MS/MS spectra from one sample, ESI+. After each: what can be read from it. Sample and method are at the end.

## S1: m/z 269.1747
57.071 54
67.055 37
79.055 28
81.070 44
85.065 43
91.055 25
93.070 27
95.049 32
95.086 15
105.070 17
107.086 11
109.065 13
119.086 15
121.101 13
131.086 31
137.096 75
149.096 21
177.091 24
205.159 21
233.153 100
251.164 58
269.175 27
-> Composition C15H25O4+; not identified further. CE 27.5.
Fragment ions: 57.071 C4H9+; 67.055 C5H7+; 79.055 C6H7+; 81.070 C6H9+; 85.065 C5H9O+; 91.055 C7H7+; 93.070 C7H9+; 95.049 C6H7O+; 95.086 C7H11+; 105.070 C8H9+; 107.086 C8H11+; 109.065 C7H9O+; 119.086 C9H11+; 121.101 C9H13+; 131.086 C10H11+; 137.096 C9H13O+; 149.096 C10H13O+; 205.159 C14H21O+ (CH2O2 + H2O lost); 233.153 C15H21O2+ (2 H2O lost); 251.164 C15H23O3+ (H2O lost); 269.175 C15H25O4+ (precursor)

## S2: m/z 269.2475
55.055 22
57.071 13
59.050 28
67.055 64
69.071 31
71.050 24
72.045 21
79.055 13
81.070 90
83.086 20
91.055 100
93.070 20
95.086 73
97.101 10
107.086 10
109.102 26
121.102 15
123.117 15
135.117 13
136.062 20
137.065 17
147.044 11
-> Composition C17H33O2+; not identified further. CE 27.5.
Fragment ions: 55.055 C4H7+; 57.071 C4H9+; 59.050 C3H7O+; 67.055 C5H7+; 69.071 C5H9+; 71.050 C4H7O+; 79.055 C6H7+; 81.070 C6H9+; 83.086 C6H11+; 91.055 C7H7+; 93.070 C7H9+; 95.086 C7H11+; 97.101 C7H13+; 107.086 C8H11+; 109.102 C8H13+; 121.102 C9H13+; 123.117 C9H15+; 135.117 C10H15+

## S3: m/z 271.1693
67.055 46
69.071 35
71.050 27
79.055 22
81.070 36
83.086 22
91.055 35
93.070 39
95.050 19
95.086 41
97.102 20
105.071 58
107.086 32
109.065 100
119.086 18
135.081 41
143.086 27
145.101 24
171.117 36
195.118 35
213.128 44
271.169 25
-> Ion C18H23O2+, likely [M+H]+ of C18H22O2; structure open. CE 27.5.
Fragment ions: 67.055 C5H7+; 69.071 C5H9+; 71.050 C4H7O+; 79.055 C6H7+; 81.070 C6H9+; 83.086 C6H11+; 91.055 C7H7+; 93.070 C7H9+; 95.050 C6H7O+; 95.086 C7H11+; 97.102 C7H13+; 105.071 C8H9+; 107.086 C8H11+; 109.065 C7H9O+; 119.086 C9H11+; 135.081 C9H11O+; 143.086 C11H11+; 145.101 C11H13+; 171.117 C13H15+; 195.118 C15H15+ (C3H8O2 lost); 213.128 C15H17O+ (C3H6O lost); 271.169 C18H23O2+ (precursor)
Structure candidates for C18H22O2 [M+H]+, most likely first: octadeca-3,15-dien-8,10-diyne-2,17-dione, CC(=O)C=CCCCC#CC#CCCCC=CC(C)=O: 21%; 6,11-dimethylhexadeca-3,5,7,9,11,13-hexaene-2,15-dione, CC(=O)C=CC=C(C)C=CC=CC(C)=CC=CC(C)=O: 17%; none of these: 62%

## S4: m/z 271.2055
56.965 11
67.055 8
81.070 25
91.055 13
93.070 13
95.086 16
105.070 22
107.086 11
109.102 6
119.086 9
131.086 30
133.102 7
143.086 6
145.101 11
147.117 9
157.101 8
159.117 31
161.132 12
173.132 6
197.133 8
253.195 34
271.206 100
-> Composition C19H27O+; not identified further. CE 27.5.
Fragment ions: 67.055 C5H7+; 81.070 C6H9+; 91.055 C7H7+; 93.070 C7H9+; 95.086 C7H11+; 105.070 C8H9+; 107.086 C8H11+; 109.102 C8H13+; 119.086 C9H11+; 131.086 C10H11+; 133.102 C10H13+; 143.086 C11H11+; 145.101 C11H13+; 147.117 C11H15+; 157.101 C12H13+; 159.117 C12H15+; 161.132 C12H17+; 173.132 C13H17+ (C6H10O lost); 197.133 C15H17+ (C4H10O lost); 253.195 C19H25+ (H2O lost); 271.206 C19H27O+ (precursor)

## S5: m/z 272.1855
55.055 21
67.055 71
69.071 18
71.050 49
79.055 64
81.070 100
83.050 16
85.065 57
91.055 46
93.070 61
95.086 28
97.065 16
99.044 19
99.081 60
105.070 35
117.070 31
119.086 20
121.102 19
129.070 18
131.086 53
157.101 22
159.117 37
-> Ion C14H26NO4+, likely [M+NH4]+ of C14H22O4; structure open. CE 27.5.
Fragment ions: 55.055 C4H7+; 67.055 C5H7+; 69.071 C5H9+; 71.050 C4H7O+; 79.055 C6H7+; 81.070 C6H9+; 83.050 C5H7O+; 85.065 C5H9O+; 91.055 C7H7+; 93.070 C7H9+; 95.086 C7H11+; 97.065 C6H9O+; 99.044 C5H7O2+; 99.081 C6H11O+; 105.070 C8H9+; 117.070 C9H9+; 119.086 C9H11+; 121.102 C9H13+; 129.070 C10H9+; 131.086 C10H11+; 157.101 C12H13+; 159.117 C12H15+

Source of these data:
Source given for the study: Ginkgo biloba
Acquired on: Q Exactive
Project: Reference metabolome of Ginkgo biloba, several tissues, redundant spectra removed
